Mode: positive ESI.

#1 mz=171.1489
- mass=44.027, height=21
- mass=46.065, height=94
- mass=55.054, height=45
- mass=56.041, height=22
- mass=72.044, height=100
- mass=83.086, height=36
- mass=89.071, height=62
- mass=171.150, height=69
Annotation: C9H18N2O, seen as [M+H]+; assigned to 3-Cyclohexyl-1,1-dimethylurea, CN(C)C(=O)NC1CCCCC1. Retention 0.3 min. CE 50.
Annotated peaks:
46.065 C2H8N+ loss of C7H11NO
55.054 C4H7+ loss of C5H12N2O
72.044 C3H6NO+ loss of C6H13N
83.086 C6H11+ from *C1CCCCC1
89.071 C3H9N2O+ loss of C6H10
171.150 precursor
Candidates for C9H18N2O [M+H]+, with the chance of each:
3-Cyclohexyl-1,1-dimethylurea, CN(C)C(=O)NC1CCCCC1 (0.92)
none of these (0.08)

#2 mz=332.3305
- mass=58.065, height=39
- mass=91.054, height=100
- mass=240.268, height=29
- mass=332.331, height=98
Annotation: The ion is C23H42N+. Likely class: Benzene and substituted derivatives. Retention 0.2 min. CE 50.
Annotated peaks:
58.065 C3H8N+
91.054 C7H7+
240.268 C16H34N+ loss of C7H8
332.331 precursor

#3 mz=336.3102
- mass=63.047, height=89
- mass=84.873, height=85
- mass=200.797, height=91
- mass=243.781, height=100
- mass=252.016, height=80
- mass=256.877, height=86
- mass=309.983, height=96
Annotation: Not annotated. Retention 0.3 min. CE 50.

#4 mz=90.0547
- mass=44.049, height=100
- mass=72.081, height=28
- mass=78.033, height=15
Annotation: The ion is C3H8NO2+. Retention 0.3 min. CE 50.
Annotated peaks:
44.049 C2H6N+ loss of CH2O2
Candidates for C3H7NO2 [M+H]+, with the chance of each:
Alanine, CC(N)C(=O)O (0.09)
Sarcosine, CNCC(=O)O (0.04)
none of these (0.87)

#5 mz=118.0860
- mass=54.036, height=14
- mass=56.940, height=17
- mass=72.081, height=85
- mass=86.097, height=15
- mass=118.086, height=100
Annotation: The ion is C5H12NO2+. Retention 0.3 min. CE 50.
Annotated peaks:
72.081 C4H10N+ loss of CH2O2
118.086 precursor

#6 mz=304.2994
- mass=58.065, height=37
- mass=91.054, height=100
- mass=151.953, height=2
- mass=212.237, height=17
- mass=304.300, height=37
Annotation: Benzododecinium, CCCCCCCCCCCC[N+](C)(C)Cc1ccccc1 or a close isomer (C21H38N, [M]+). Retention 0.0 min. CE 50.
Annotated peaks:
58.065 C3H8N+
91.054 C7H7+
212.237 C14H30N+ loss of C7H8
304.300 precursor
Candidates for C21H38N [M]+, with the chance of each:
Benzododecinium, CCCCCCCCCCCC[N+](C)(C)Cc1ccccc1 (0.97)
none of these (0.03)

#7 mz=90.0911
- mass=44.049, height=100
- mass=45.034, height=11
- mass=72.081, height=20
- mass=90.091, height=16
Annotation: C4H12NO+; most likely C4H11NO as [M+H]+. No structure assigned. Retention 0.3 min. CE 50.
Annotated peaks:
44.049 C2H6N+ loss of C2H6O
45.034 C2H5O+ loss of C2H7N
72.081 C4H10N+ loss of H2O
90.091 precursor
Candidates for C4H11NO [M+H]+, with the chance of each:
Dimethylethanolamine, CN(C)CCO (0.30)
2-(ethylamino)ethanol, CCNCCO (0.29)
none of these (0.41)

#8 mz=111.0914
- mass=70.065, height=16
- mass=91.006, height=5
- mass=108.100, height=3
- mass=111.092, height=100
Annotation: The ion is C6H11N2+. Retention 0.2 min. CE 50.
Annotated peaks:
70.065 C4H8N+ loss of C2H3N
111.092 precursor

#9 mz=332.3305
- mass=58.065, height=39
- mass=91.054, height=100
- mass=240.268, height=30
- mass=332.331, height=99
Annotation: The ion is C23H42N+. Likely class: Benzene and substituted derivatives. Retention 0.3 min. CE 50.
Annotated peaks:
58.065 C3H8N+
91.054 C7H7+
240.268 C16H34N+ loss of C7H8
332.331 precursor

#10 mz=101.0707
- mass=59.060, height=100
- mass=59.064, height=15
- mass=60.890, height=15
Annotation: The ion is C4H9N2O+. Retention 0.1 min. CE 50.
Annotated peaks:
59.060 C2H7N2+ loss of C2H2O

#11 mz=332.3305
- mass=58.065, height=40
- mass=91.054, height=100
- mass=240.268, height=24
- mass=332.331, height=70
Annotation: The ion is C23H42N+. Retention 0.1 min. CE 50.
Annotated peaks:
58.065 C3H8N+
91.054 C7H7+
240.268 C16H34N+ loss of C7H8
332.331 precursor

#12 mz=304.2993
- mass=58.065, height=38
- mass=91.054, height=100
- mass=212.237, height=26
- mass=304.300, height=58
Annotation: Benzododecinium, CCCCCCCCCCCC[N+](C)(C)Cc1ccccc1 or a close isomer (C21H38N, [M]+). Likely class: Benzene and substituted derivatives. Retention 0.2 min. CE 50.
Annotated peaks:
58.065 C3H8N+
91.054 C7H7+
212.237 C14H30N+ loss of C7H8
304.300 precursor
Candidates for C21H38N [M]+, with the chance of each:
Benzododecinium, CCCCCCCCCCCC[N+](C)(C)Cc1ccccc1 (0.97)
none of these (0.03)

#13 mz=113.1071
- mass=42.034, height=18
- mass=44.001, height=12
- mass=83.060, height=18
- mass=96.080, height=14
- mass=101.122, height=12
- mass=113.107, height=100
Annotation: The ion is C6H13N2+. Retention 0.3 min. CE 50.
Annotated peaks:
42.034 C2H4N+ loss of C4H9N
83.060 C4H7N2+ loss of C2H6
96.080 C6H10N+ loss of NH3
113.107 precursor

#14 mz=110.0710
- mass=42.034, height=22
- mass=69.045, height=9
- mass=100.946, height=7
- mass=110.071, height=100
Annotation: The ion is C5H8N3+. Retention 0.3 min. CE 50.
Annotated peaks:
42.034 C2H4N+ loss of C3H4N2
69.045 C3H5N2+ loss of C2H3N
110.071 precursor

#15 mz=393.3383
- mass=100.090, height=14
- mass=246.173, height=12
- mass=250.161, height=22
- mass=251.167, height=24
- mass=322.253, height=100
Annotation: No confident match or formula. Retention 0.1 min. CE 50.

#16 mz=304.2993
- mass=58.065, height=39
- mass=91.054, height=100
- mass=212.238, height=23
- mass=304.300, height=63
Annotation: Benzododecinium, CCCCCCCCCCCC[N+](C)(C)Cc1ccccc1 or a close isomer (C21H38N, [M]+). Retention 0.3 min. CE 50.
Annotated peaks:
58.065 C3H8N+
91.054 C7H7+
212.238 C14H30N+ loss of C7H8
304.300 precursor
Candidates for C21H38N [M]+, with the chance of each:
Benzododecinium, CCCCCCCCCCCC[N+](C)(C)Cc1ccccc1 (0.97)
none of these (0.03)

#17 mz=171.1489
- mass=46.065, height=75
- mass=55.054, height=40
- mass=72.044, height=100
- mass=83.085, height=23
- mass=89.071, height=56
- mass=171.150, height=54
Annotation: C9H18N2O, seen as [M+H]+; assigned to 3-Cyclohexyl-1,1-dimethylurea, CN(C)C(=O)NC1CCCCC1. Likely class: Organic carbonic acids and derivatives. Retention 0.2 min. CE 50.
Annotated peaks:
46.065 C2H8N+ loss of C7H11NO
55.054 C4H7+ loss of C5H12N2O
72.044 C3H6NO+ loss of C6H13N
83.085 C6H11+ from *C1CCCCC1
89.071 C3H9N2O+ loss of C6H10
171.150 precursor
Candidates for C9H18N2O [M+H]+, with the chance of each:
3-Cyclohexyl-1,1-dimethylurea, CN(C)C(=O)NC1CCCCC1 (0.92)
none of these (0.08)

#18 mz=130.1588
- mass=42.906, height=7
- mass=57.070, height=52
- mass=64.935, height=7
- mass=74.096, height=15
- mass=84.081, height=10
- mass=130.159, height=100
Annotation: The ion is C8H20N+. Likely class: Organonitrogen compounds. Retention 0.0 min. CE 50.
Annotated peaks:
57.070 C4H9+ loss of C4H11N
74.096 C4H12N+ loss of C4H8
130.159 precursor

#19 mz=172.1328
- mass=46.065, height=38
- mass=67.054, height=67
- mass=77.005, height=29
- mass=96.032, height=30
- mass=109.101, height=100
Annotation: The ion is C9H18NO2+. Retention 0.3 min. CE 50.
Annotated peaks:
46.065 C2H8N+ loss of C7H10O2
67.054 C5H7+ loss of C4H11NO2
109.101 C8H13+ loss of CH5NO2
Candidates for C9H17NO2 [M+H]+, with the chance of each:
1-Amino-4-ethylcyclohexanecarboxylic acid, CCC1CCC(N)(C(=O)O)CC1 (0.18)
none of these (0.82)

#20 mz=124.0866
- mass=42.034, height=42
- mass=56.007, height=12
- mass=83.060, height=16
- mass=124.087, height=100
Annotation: The ion is C6H10N3+. Retention 0.2 min. CE 50.
Annotated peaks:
42.034 C2H4N+ loss of C4H6N2
83.060 C4H7N2+ loss of C2H3N
124.087 precursor

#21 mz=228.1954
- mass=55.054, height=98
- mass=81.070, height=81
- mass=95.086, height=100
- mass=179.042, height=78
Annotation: The ion is C13H26NO2+. Retention 0.2 min. CE 50.
Annotated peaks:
55.054 C4H7+ loss of C9H19NO2
81.070 C6H9+ loss of C7H17NO2
95.086 C7H11+ loss of C6H15NO2

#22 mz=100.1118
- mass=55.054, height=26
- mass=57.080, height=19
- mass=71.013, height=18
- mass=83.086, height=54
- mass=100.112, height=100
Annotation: The ion is C6H14N+. Retention 0.3 min. CE 50.
Annotated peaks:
55.054 C4H7+ loss of C2H7N
83.086 C6H11+ loss of NH3
100.112 precursor

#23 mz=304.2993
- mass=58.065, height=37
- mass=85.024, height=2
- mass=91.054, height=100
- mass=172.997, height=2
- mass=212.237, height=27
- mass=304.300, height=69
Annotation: The ion is C21H38N+. Likely class: Benzene and substituted derivatives. Retention 0.3 min. CE 50.
Annotated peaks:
58.065 C3H8N+
91.054 C7H7+
212.237 C14H30N+ loss of C7H8
304.300 precursor

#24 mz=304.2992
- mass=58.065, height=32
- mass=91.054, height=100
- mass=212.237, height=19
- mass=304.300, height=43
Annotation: Benzododecinium, CCCCCCCCCCCC[N+](C)(C)Cc1ccccc1 or a close isomer (C21H38N, [M]+). Retention 0.1 min. CE 50.
Annotated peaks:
58.065 C3H8N+
91.054 C7H7+
212.237 C14H30N+ loss of C7H8
304.300 precursor
Candidates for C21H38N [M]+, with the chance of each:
Benzododecinium, CCCCCCCCCCCC[N+](C)(C)Cc1ccccc1 (0.97)
none of these (0.03)

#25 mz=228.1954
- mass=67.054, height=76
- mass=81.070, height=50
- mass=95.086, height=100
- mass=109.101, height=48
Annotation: The ion is C13H26NO2+. Retention 0.2 min. CE 50.
Annotated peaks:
67.054 C5H7+ loss of C8H19NO2
81.070 C6H9+ loss of C7H17NO2
95.086 C7H11+ loss of C6H15NO2
109.101 C8H13+ loss of C5H13NO2

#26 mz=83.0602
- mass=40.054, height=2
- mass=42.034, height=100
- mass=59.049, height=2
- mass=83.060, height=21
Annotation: The ion is C4H7N2+. Retention 0.2 min. CE 50.
Annotated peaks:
42.034 C2H4N+ loss of C2H3N
83.060 precursor

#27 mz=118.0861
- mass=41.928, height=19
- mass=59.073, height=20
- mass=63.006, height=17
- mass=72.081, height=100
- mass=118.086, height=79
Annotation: The ion is C5H12NO2+. Retention 0.1 min. CE 50.
Annotated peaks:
72.081 C4H10N+ loss of CH2O2
118.086 precursor

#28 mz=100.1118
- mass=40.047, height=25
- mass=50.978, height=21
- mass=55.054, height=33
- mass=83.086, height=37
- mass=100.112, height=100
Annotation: The ion is C6H14N+. Retention 0.2 min. CE 50.
Annotated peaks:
55.054 C4H7+ loss of C2H7N
83.086 C6H11+ loss of NH3
100.112 precursor

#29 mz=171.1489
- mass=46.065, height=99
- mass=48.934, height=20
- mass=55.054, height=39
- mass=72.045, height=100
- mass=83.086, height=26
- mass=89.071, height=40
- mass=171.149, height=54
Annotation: C9H18N2O, seen as [M+H]+; assigned to 3-Cyclohexyl-1,1-dimethylurea, CN(C)C(=O)NC1CCCCC1. Retention 0.0 min. CE 50.
Annotated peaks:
46.065 C2H8N+ loss of C7H11NO
55.054 C4H7+ loss of C5H12N2O
72.045 C3H6NO+ loss of C6H13N
83.086 C6H11+ from *C1CCCCC1
89.071 C3H9N2O+ loss of C6H10
171.149 precursor
Candidates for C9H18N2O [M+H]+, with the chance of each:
3-Cyclohexyl-1,1-dimethylurea, CN(C)C(=O)NC1CCCCC1 (0.92)
none of these (0.08)

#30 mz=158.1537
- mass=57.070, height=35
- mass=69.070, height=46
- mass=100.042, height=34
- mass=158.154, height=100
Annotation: The ion is C9H20NO+. Retention 0.3 min. CE 50.
Annotated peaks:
57.070 C4H9+ loss of C5H11NO
69.070 C5H9+ loss of C4H11NO
158.154 precursor

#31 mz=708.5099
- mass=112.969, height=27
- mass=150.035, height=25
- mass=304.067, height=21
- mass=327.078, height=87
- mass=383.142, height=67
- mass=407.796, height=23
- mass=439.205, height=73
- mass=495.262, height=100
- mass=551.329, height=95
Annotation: No confident match or formula. Retention 0.3 min. CE 50.

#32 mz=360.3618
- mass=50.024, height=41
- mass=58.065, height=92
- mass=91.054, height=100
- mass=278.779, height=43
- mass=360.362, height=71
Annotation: The ion is C25H46N+. Likely class: Benzene and substituted derivatives. Retention 0.4 min. CE 50.
Annotated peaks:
58.065 C3H8N+
91.054 C7H7+
360.362 precursor

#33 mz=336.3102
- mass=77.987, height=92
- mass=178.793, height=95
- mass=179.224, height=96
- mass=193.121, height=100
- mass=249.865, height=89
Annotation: No annotation. Retention 0.2 min. CE 50.

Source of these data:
Instrument: Thermo Orbitrap Exploris 240
Run details: run type: blank
Title: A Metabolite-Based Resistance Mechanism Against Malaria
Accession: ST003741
